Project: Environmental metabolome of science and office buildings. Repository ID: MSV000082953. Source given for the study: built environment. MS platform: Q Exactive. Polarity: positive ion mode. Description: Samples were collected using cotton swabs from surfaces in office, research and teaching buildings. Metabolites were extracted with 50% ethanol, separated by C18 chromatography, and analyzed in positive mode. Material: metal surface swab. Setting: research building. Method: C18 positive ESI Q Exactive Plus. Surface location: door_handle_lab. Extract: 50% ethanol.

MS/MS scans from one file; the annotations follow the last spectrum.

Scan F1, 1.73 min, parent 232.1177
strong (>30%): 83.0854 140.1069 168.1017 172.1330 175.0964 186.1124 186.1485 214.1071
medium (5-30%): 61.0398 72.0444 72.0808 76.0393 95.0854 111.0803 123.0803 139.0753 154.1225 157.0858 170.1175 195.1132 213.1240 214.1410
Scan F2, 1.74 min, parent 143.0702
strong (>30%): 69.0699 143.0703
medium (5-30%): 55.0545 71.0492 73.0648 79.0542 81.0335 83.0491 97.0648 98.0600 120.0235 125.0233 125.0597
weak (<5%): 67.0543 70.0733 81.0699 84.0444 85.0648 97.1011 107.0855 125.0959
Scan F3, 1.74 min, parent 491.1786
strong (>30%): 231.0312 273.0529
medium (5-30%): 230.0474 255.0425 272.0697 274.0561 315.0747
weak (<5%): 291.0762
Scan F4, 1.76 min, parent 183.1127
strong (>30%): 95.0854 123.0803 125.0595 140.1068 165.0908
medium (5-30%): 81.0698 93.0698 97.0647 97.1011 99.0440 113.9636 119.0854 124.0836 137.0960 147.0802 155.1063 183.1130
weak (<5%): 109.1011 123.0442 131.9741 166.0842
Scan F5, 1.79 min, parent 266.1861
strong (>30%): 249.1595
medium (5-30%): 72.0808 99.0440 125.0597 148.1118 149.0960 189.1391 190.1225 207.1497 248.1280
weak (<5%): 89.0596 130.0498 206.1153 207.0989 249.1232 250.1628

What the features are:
F1 (232.1177): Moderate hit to Suberyl glycine, N(CC(=O)O)C(=O)CCCCCCC(=O)O; C10H17NO5 as [M+H]+. The formula is firmer than the structure.
Assigned peaks: 76.0393 C2H6NO2+; 83.0854 C6H11+; 95.0854 C7H11+; 111.0803 C7H11O+; 123.0803 C8H11O+; 139.0753 C8H11O2+ (loss of C2H7NO3); 140.1069 C8H14NO+ (loss of C2H4O4); 157.0858 C8H13O3+ (loss of C2H5NO2); 168.1017 C9H14NO2+ (loss of CH2O2 + H2O); 175.0964 C8H15O4+ (loss of C2H3NO); 186.1124 C9H16NO3+ (loss of CH2O2); 214.1071 C10H16NO4+ (loss of H2O)
F2 (143.0702): Ion formula C7H11O3+; adduct and structure open.
Assigned peaks: 55.0545 C4H7+ (loss of C3H4O3); 69.0699 C5H9+ (loss of C2H2O3); 71.0492 C4H7O+ (loss of C3H4O2); 73.0648 C4H9O+ (loss of C3H2O2); 79.0542 C6H7+ (loss of CH2O2 + H2O); 81.0335 C5H5O+ (loss of C2H6O2); 83.0491 C5H7O+ (loss of C2H4O2); 97.0648 C6H9O+ (loss of CH2O2); 125.0597 C7H9O2+ (loss of H2O); 143.0703 precursor
F3 (491.1786): Unassigned.
F4 (183.1127): C9H15N2O2+; most likely C9H14N2O2 as [M+H]+. No structure assigned.
Assigned peaks: 81.0698 C6H9+; 93.0698 C7H9+ (loss of C2H6N2O2); 95.0854 C7H11+ (loss of C2H4N2O2); 97.0647 C6H9O+ (loss of C3H6N2O); 97.1011 C7H13+ (loss of C2H2N2O2); 99.0440 C5H7O2+ (loss of C4H8N2); 123.0803 C8H11O+ (loss of CH4N2O); 125.0595 C7H9O2+ (loss of C2H6N2); 140.1068 C8H14NO+ (loss of HNCO); 183.1130 precursor
Possible structures for C9H14N2O2 [M+H]+ (probability): 0.07 8-methyl-4a,5,6,7,8,8a-hexahydro-1H-quinazoline-2,4-dione, CC1CCCC2C(=O)NC(=O)NC12; 0.03 5-methyl-4a,5,6,7,8,8a-hexahydro-1H-quinazoline-2,4-dione, CC1CCCC2NC(=O)NC(=O)C12; 0.03 O=C1NC(=O)C2CCCCCC2N1; 0.87 not listed
F5 (266.1861): C14H24N3O2+; most likely C14H20N2O2 as [M+NH4]+. No structure assigned.
Assigned peaks: 72.0808 C4H10N+; 99.0440 C5H7O2+; 125.0597 C7H9O2+; 148.1118 C10H14N+; 149.0960 C10H13O+; 189.1391 C12H17N2+ (loss of C2H7NO2); 190.1225 C12H16NO+ (loss of C2H8N2O); 207.1497 C12H19N2O+ (loss of C2H5NO); 249.1595 C14H21N2O2+ (loss of NH3)
